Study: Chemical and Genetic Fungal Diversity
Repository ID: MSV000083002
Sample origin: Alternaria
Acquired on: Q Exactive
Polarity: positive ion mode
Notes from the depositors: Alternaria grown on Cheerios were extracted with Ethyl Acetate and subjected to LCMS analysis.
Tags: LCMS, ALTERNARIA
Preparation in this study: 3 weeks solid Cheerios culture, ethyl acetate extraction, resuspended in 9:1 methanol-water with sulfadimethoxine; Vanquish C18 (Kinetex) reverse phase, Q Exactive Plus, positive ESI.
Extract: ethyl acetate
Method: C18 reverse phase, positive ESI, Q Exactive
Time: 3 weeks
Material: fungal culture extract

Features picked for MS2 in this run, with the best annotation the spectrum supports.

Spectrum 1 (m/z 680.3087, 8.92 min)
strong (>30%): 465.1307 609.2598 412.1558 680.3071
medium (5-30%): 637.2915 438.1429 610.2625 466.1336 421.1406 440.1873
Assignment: Not annotated.

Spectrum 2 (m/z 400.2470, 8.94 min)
strong (>30%): 201.1633 [C15H21+] 196.0965 [C10H14NO3+] 400.2466 [C24H34NO4+ (precursor)] 145.1008 [C11H13+]
medium (5-30%): 105.0697 [C8H9+] 382.2363 [C24H32NO3+ (H2O lost)] 107.0853 [C8H11+] 178.0859 [C10H12NO2+] 84.0442 [C4H6NO+] 159.1165 [C12H15+]
Assignment: C24H33NO4, [M+H]+: Altersetin or an isomer (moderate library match). CC=CC=CC1C=CC2CC(C)CCC2C1(C)C(O)=C1C(=O)C(C(C)O)N=C1O The spectrum does not separate it from CC=CC=CC1C=CC2CC(C)CCC2C1(C)C(=O)c1c(O)[nH]c(C(C)O)c1O. Class: Organoheterocyclic compounds > Pyrrolines.

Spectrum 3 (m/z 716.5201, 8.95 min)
strong (>30%): 306.2783 [C20H36NO+] 575.5016 [C37H67O4+] 313.2728 [C19H37O3+]
medium (5-30%): 282.2785 [C18H36NO+] 95.0853 [C7H11+] 81.0697 [C6H9+] 57.0701 [C4H9+] 67.0542 [C5H7+] 71.0854 [C5H11+] 307.2816
Assignment: PE 34:2, C39H74NO8P, [M+H]+; phosphatidylethanolamine by its class-specific fragments. Only the total of carbons and double bonds is known.

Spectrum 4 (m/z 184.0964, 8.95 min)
strong (>30%): 184.0964 [C9H14NO3+ (precursor)] 139.0751 [C8H11O2+ (CH3NO lost)]
medium (5-30%): 125.0594 [C7H9O2+ (C2H5NO lost)] 167.0699 [C9H11O3+ (NH3 lost)] 166.0858 [C9H12NO2+ (H2O lost)] 157.0856 [C8H13O3+ (HCN lost)]
weak (<5%): 142.0496 [C6H8NO3+ (C3H6 lost)] 97.0646 [C6H9O+ (C3H5NO2 lost)] 121.0646 [C8H9O+ (CH5NO2 lost)] 142.0860 [C7H12NO2+ (C2H2O lost)]
Assignment: Likely formula C9H13NO3 ([M+H]+, ion C9H14NO3+).
Possible structures for C9H13NO3 [M+H]+ (probability): 3-Aipta, CC(=O)C1=C(O)C(C(C)C)NC1=O (0.15); not listed (0.85)

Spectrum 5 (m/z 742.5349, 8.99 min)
strong (>30%): 306.2782 [C20H36NO+] 308.2936 [C20H38NO+] 601.5168 [C39H69O4+] 339.2881 [C21H39O3+]
medium (5-30%): 307.2816 81.0697 [C6H9+] 95.0853 [C7H11+] 337.2726 [C21H37O3+] 67.0542 [C5H7+] 69.0698 [C5H9+]
Assignment: [M+H]+ of PE 36:3, C41H76NO8P (rule-based lipid annotation).

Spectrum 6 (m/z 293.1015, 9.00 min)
strong (>30%): 257.0803 [C15H13O4+ (2 H2O lost)]
medium (5-30%): 275.0908 [C15H15O5+ (H2O lost)] 229.0854 [C14H13O3+ (CH2O2 + H2O lost)] 201.0906 [C13H13O2+ (C2H4O4 lost)] 258.0837 239.0699 [C15H11O3+ (3 H2O lost)] 211.0750 [C14H11O2+ (CH6O4 lost)] 213.0907 [C14H13O2+ (CH4O4 lost)]
weak (<5%): 231.1009 [C14H15O3+ (CH2O3 lost)] 198.0664
Assignment: [M+H]+, C15H16O6, COc1cc(O)c2c(c1)C1=CC(O)C(O)CC1(C)OC2=O, Altenuene [level 2]

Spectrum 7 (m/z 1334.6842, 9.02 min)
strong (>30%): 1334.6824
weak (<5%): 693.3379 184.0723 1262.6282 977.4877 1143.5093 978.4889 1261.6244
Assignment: Unknown.

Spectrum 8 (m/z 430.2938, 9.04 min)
strong (>30%): 214.1068 [C10H16NO4+] 412.2832 [C26H38NO3+ (H2O lost)]
medium (5-30%): 170.1171 [C9H16NO2+ (*c1c(O)c(C(C)CC)n(C)c1O)] 182.1171 [C10H16NO2+] 394.2727 [C26H36NO2+ (2 H2O lost)] 413.2867 430.2934 [C26H40NO4+ (precursor)] 358.2367 [C22H32NO3+ (*C1C=CC2CC(C)CC(C)C2C1C(=O)c1c(O)c(C(C)CC)n(C)c1O)] 340.2260 [C22H30NO2+ (C4H10O2 lost)] 161.1321 [C12H17+]
Assignment: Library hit: CCC(C)c1c(O)c(C(=O)C2C3C(C)CC(C)CC3C=CC2C2(C)OC2C)c(O)n1C; C26H39NO4; [M+H]+.

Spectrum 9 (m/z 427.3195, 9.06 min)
strong (>30%): 381.3141 [C27H41O+ (CH2O2 lost)] 69.0698 [C5H9+]
medium (5-30%): 83.0853 [C6H11+] 382.3174 57.0701 [C4H9+] 161.0957 [C11H13O+] 81.0697 [C6H9+] 95.0853 [C7H11+] 394.3217 107.0853 [C8H11+]
Assignment: Likely formula C28H42O3 ([M+H]+, ion C28H43O3+). Likely class: Steroids and steroid derivatives.

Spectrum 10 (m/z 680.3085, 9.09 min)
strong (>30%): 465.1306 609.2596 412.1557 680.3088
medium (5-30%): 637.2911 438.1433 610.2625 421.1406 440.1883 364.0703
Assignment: No annotation.

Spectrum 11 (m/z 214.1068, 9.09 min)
strong (>30%): 172.0964 [C8H14NO3+ (C2H2O lost)] 214.1069 [C10H16NO4+ (precursor)]
medium (5-30%): 57.0700 [C4H9+] 196.0963 [C10H14NO3+ (H2O lost)] 86.0962 [C5H12N+] 85.0646 [C5H9O+]
weak (<5%): 140.0338 [C6H6NO3+ (C4H10O lost)] 173.0995 112.0755
Assignment: Composition C10H16NO4+; not identified further.

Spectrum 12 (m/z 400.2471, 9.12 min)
strong (>30%): 201.1633 [C15H21+] 196.0965 [C10H14NO3+] 145.1008 [C11H13+] 105.0697 [C8H9+]
medium (5-30%): 178.0858 [C10H12NO2+] 107.0853 [C8H11+] 84.0442 [C4H6NO+] 159.1164 [C12H15+] 400.2466 [C24H34NO4+ (precursor)] 81.0697 [C6H9+]
Assignment: Level 3: C24H33NO4 | [M+H]+ | Altersetin or isomer | CC1(C(O)=C2C(=O)C(C(C)O)N=C2O)C(C=CC=CC)C=CC2CC(C)CCC21 The isomer CC=CC=CC1C=CC2CC(C)CCC2C1(C)C(=O)c1c(O)[nH]c(C(C)O)c1O fits about as well.

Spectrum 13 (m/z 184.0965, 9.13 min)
strong (>30%): 184.0963 [C9H14NO3+ (precursor)] 139.0750 [C8H11O2+ (CH3NO lost)]
medium (5-30%): 125.0593 [C7H9O2+ (C2H5NO lost)] 167.0697 [C9H11O3+ (NH3 lost)] 166.0857 [C9H12NO2+ (H2O lost)] 157.0854 [C8H13O3+ (HCN lost)]
weak (<5%): 97.0646 [C6H9O+ (C3H5NO2 lost)] 142.0859 [C7H12NO2+ (C2H2O lost)] 142.0494 [C6H8NO3+ (C3H6 lost)] 121.0644 [C8H9O+ (CH5NO2 lost)]
Assignment: Likely formula C9H13NO3 ([M+H]+, ion C9H14NO3+).
Possible structures for C9H13NO3 [M+H]+ (probability): 3-Aipta, CC(=O)C1=C(O)C(C(C)C)NC1=O (0.15); not listed (0.85)

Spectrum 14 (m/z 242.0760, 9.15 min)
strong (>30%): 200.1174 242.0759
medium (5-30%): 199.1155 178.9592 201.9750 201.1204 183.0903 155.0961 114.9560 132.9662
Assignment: No annotation.

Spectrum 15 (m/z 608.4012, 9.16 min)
strong (>30%): 194.1171 [C11H16NO2+] 453.3058 [C23H41N4O5+] 481.3004 [C24H41N4O6+] 114.0547 [C5H8NO2+] 157.0967 [C7H13N2O2+] 608.3972 [C31H54N5O7+ (precursor)] 465.1305
medium (5-30%): 58.0653 [C3H8N+] 412.1564 100.1118 [C6H14N+]
Assignment: Likely formula C31H53N5O7 ([M+H]+, ion C31H54N5O7+). Likely class: Peptidomimetics.
Possible structures for C31H53N5O7 [M+H]+ (probability): CCC(C)C1NC(=O)C2CCCN2C(=O)C(C(C)CC)OC(=O)CCNC(=O)C(C)N(C)C(=O)C(C(C)CC)N(C)C1=O (0.07); CCC(C)C1N=C(O)C2CCCN2C(=O)C(CC(C)C)OC(=O)CCN=C(O)C(C)N(C)C(=O)C(C(C)CC)N(C)C1=O (0.06); not listed (0.87)

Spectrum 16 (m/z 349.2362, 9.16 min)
strong (>30%): 349.2351 [C21H33O4+ (precursor)] 81.0697 [C6H9+] 109.1010 [C8H13+] 123.0436 [C7H7O2+] 221.1160 [C13H17O3+] 331.2251 [C21H31O3+ (H2O lost)] 95.0853 [C7H11+] 141.0542 [C7H9O3+] 313.2149 [C21H29O2+ (2 H2O lost)] 95.0488 [C6H7O+]
Assignment: Composition C21H33O4+; not identified further.

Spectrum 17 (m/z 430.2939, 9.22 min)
strong (>30%): 214.1068 [C10H16NO4+] 412.2832 [C26H38NO3+ (H2O lost)]
medium (5-30%): 170.1171 [C9H16NO2+ (*c1c(O)c(C(C)CC)n(C)c1O)] 182.1171 [C10H16NO2+] 394.2726 [C26H36NO2+ (2 H2O lost)] 413.2865 430.2939 [C26H40NO4+ (precursor)] 161.1320 [C12H17+] 340.2260 [C22H30NO2+ (C4H10O2 lost)] 358.2367 [C22H32NO3+ (*C1C=CC2CC(C)CC(C)C2C1C(=O)c1c(O)c(C(C)CC)n(C)c1O)]
Assignment: C26H39NO4, [M+H]+, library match (level 2). SMILES C(C)C(C)c1c(O)c(C(=O)C2C3C(C)CC(C)CC3C=CC2C2(C)OC2C)c(O)n1C

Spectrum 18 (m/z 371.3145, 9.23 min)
strong (>30%): 147.0648 [C6H11O4+] 129.0543 [C6H9O3+] 101.0595 [C5H9O2+] 111.0438 [C6H7O2+] 71.0854 [C5H11+]
medium (5-30%): 57.0700 [C4H9+ (*CCCC)] 55.0544 [C4H7+] 83.0490 [C5H7O+]
weak (<5%): 148.0681 130.0577
Assignment: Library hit: Di(2-ethylhexyl) adipate; C22H42O4; [M+H]+; CCCCC(CC)COC(=O)CCCCC(=O)OCC(CC)CCCC.

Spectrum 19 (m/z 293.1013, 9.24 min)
strong (>30%): 257.0802 [C15H13O4+ (2 H2O lost)] 275.0908 [C15H15O5+ (H2O lost)]
medium (5-30%): 229.0853 [C14H13O3+ (CH2O2 + H2O lost)] 258.0840 201.0904 [C13H13O2+ (C2H4O4 lost)] 239.0698 [C15H11O3+ (3 H2O lost)]
weak (<5%): 211.0752 [C14H11O2+ (CH6O4 lost)] 213.0904 [C14H13O2+ (CH4O4 lost)] 231.1011 [C14H15O3+ (CH2O3 lost)] 95.0853
Assignment: Formula C15H16O6, ion [M+H]+. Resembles Altenuene (COc1cc(O)c2c(c1)C1=CC(O)C(O)CC1(C)OC2=O) but not peak for peak; possibly an isomer. (Organoheterocyclic compounds > Benzopyrans)

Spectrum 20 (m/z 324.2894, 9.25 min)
strong (>30%): 62.0601 [C2H8NO+]
medium (5-30%): 324.2883 [C20H38NO2+ (precursor)] 81.0697 [C6H9+] 95.0853 [C7H11+] 69.0698 [C5H9+] 67.0542 [C5H7+] 109.1010 [C8H13+] 284.2939 83.0851 [C6H11+] 97.1011 [C7H13+]
Assignment: [M+H]+ of NAE 18:2, C20H37NO2.

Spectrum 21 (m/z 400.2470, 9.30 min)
strong (>30%): 201.1633 [C15H21+] 196.0964 [C10H14NO3+] 400.2468 [C24H34NO4+ (precursor)] 145.1008 [C11H13+]
medium (5-30%): 105.0696 [C8H9+] 107.0853 [C8H11+] 178.0858 [C10H12NO2+] 84.0442 [C4H6NO+] 382.2361 [C24H32NO3+ (H2O lost)] 159.1164 [C12H15+]
Assignment: [M+H]+ of Altersetin (C24H33NO4); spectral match. CC=CC=CC1C=CC2CC(C)CCC2C1(C)C(O)=C1C(=O)C(C(C)O)N=C1O The spectrum does not separate it from CC=CC=CC1C=CC2CC(C)CCC2C1(C)C(=O)c1c(O)[nH]c(C(C)O)c1O. Compound class: Organoheterocyclic compounds / Pyrrolines.

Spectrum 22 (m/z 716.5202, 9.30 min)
strong (>30%): 306.2783 [C20H36NO+] 575.5014 [C37H67O4+] 313.2727 [C19H37O3+]
medium (5-30%): 282.2784 [C18H36NO+] 95.0853 [C7H11+] 81.0697 [C6H9+] 57.0700 [C4H9+] 307.2815 67.0542 [C5H7+] 71.0854 [C5H11+]
Assignment: Fragments are those of a phosphatidylethanolamine. Mass fits PE 34:2, C39H74NO8P, as [M+H]+.

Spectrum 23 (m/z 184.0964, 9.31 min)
strong (>30%): 184.0964 [C9H14NO3+ (precursor)] 139.0751 [C8H11O2+ (CH3NO lost)]
medium (5-30%): 125.0594 [C7H9O2+ (C2H5NO lost)] 167.0699 [C9H11O3+ (NH3 lost)] 166.0858 [C9H12NO2+ (H2O lost)] 141.9831 157.0856 [C8H13O3+ (HCN lost)]
weak (<5%): 142.0495 [C6H8NO3+ (C3H6 lost)] 97.0646 [C6H9O+ (C3H5NO2 lost)] 142.0860 [C7H12NO2+ (C2H2O lost)]
Assignment: Likely formula C9H13NO3 ([M+H]+, ion C9H14NO3+).
Possible structures for C9H13NO3 [M+H]+ (probability): 3-Aipta, CC(=O)C1=C(O)C(C(C)C)NC1=O (0.15); not listed (0.85)

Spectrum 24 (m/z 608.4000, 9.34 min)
strong (>30%): 194.1171 [C11H16NO2+] 453.3058 [C23H41N4O5+] 481.3004 [C24H41N4O6+] 608.4009 [C31H54N5O7+ (precursor)] 114.0547 [C5H8NO2+] 157.0968 [C7H13N2O2+]
medium (5-30%): 465.1310 58.0653 [C3H8N+] 412.1552 100.1118 [C6H14N+]
Assignment: Likely formula C31H53N5O7 ([M+H]+, ion C31H54N5O7+). Likely class: Peptidomimetics.
Possible structures for C31H53N5O7 [M+H]+ (probability): CCC(C)C1NC(=O)C2CCCN2C(=O)C(C(C)CC)OC(=O)CCNC(=O)C(C)N(C)C(=O)C(C(C)CC)N(C)C1=O (0.07); CCC(C)C1N=C(O)C2CCCN2C(=O)C(CC(C)C)OC(=O)CCN=C(O)C(C)N(C)C(=O)C(C(C)CC)N(C)C1=O (0.06); not listed (0.87)

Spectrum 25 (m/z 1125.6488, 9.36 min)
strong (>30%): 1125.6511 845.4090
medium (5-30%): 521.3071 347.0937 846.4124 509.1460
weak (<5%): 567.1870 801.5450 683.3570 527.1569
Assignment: Unknown.

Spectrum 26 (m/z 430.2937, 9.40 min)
strong (>30%): 214.1068 [C10H16NO4+] 412.2832 [C26H38NO3+ (H2O lost)]
medium (5-30%): 170.1171 [C9H16NO2+ (*c1c(O)c(C(C)CC)n(C)c1O)] 182.1171 [C10H16NO2+] 394.2727 [C26H36NO2+ (2 H2O lost)] 413.2866 358.2365 [C22H32NO3+ (*C1C=CC2CC(C)CC(C)C2C1C(=O)c1c(O)c(C(C)CC)n(C)c1O)] 430.2938 [C26H40NO4+ (precursor)] 340.2260 [C22H30NO2+ (C4H10O2 lost)] 161.1320 [C12H17+]
Assignment: C26H39NO4, [M+H]+, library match (level 2). SMILES CCC(C)c1c(O)c(C(=O)C2C3C(C)CC(C)CC3C=CC2C2(C)OC2C)c(O)n1C

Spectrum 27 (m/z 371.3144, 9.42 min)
strong (>30%): 147.0648 [C6H11O4+] 129.0543 [C6H9O3+] 101.0595 [C5H9O2+] 111.0437 [C6H7O2+]
medium (5-30%): 71.0854 [C5H11+] 57.0700 [C4H9+ (*CCCC)] 83.0490 [C5H7O+] 55.0544 [C4H7+]
weak (<5%): 148.0682 130.0578
Assignment: Level 2: Di(2-ethylhexyl) adipate | C22H42O4 | [M+H]+ | CCCCC(CC)COC(=O)CCCCC(=O)OCC(CC)CCCC. Compound class: Lipids and lipid-like molecules / Fatty Acyls.

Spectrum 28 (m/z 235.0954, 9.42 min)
strong (>30%): 235.0958 [C13H15O4+ (precursor)] 191.0697 [C11H11O3+ (C2H4O lost)] 217.0853 [C13H13O3+ (H2O lost)]
medium (5-30%): 175.0748 [C11H11O2+ (C2H4O2 lost)] 189.0907 [C12H13O2+ (CH2O2 lost)] 161.0957 [C11H13O+ (C2H2O3 lost)] 179.1065 [C11H15O2+ (C2O2 lost)] 185.0591 [C12H9O2+ (CH6O2 lost)] 57.0701 [C4H9+]
weak (<5%): 174.0675
Assignment: Composition C13H15O4+; not identified further.

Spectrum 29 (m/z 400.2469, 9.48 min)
strong (>30%): 201.1633 [C15H21+] 196.0964 [C10H14NO3+] 145.1008 [C11H13+] 400.2467 [C24H34NO4+ (precursor)]
medium (5-30%): 105.0697 [C8H9+] 107.0853 [C8H11+] 178.0859 [C10H12NO2+] 84.0442 [C4H6NO+] 159.1164 [C12H15+] 382.2359 [C24H32NO3+ (H2O lost)]
Assignment: Level 3: C24H33NO4 | [M+H]+ | Altersetin or isomer | CC=CC=CC1C=CC2CC(C)CCC2C1(C)C(O)=C1C(=O)C(C(C)O)N=C1O Ambiguous: CC=CC=CC1C=CC2CC(C)CCC2C1(C)C(=O)c1c(O)[nH]c(C(C)O)c1O fits too.

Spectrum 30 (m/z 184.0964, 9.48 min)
strong (>30%): 184.0964 [C9H14NO3+ (precursor)] 139.0750 [C8H11O2+ (CH3NO lost)] 125.0594 [C7H9O2+ (C2H5NO lost)]
medium (5-30%): 167.0699 [C9H11O3+ (NH3 lost)] 166.0858 [C9H12NO2+ (H2O lost)] 141.9830 157.0856 [C8H13O3+ (HCN lost)]
weak (<5%): 97.0646 [C6H9O+ (C3H5NO2 lost)] 142.0496 [C6H8NO3+ (C3H6 lost)] 142.0860 [C7H12NO2+ (C2H2O lost)]
Assignment: Likely formula C9H13NO3 ([M+H]+, ion C9H14NO3+).
Possible structures for C9H13NO3 [M+H]+ (probability): 3-Aipta, CC(=O)C1=C(O)C(C(C)C)NC1=O (0.15); not listed (0.85)
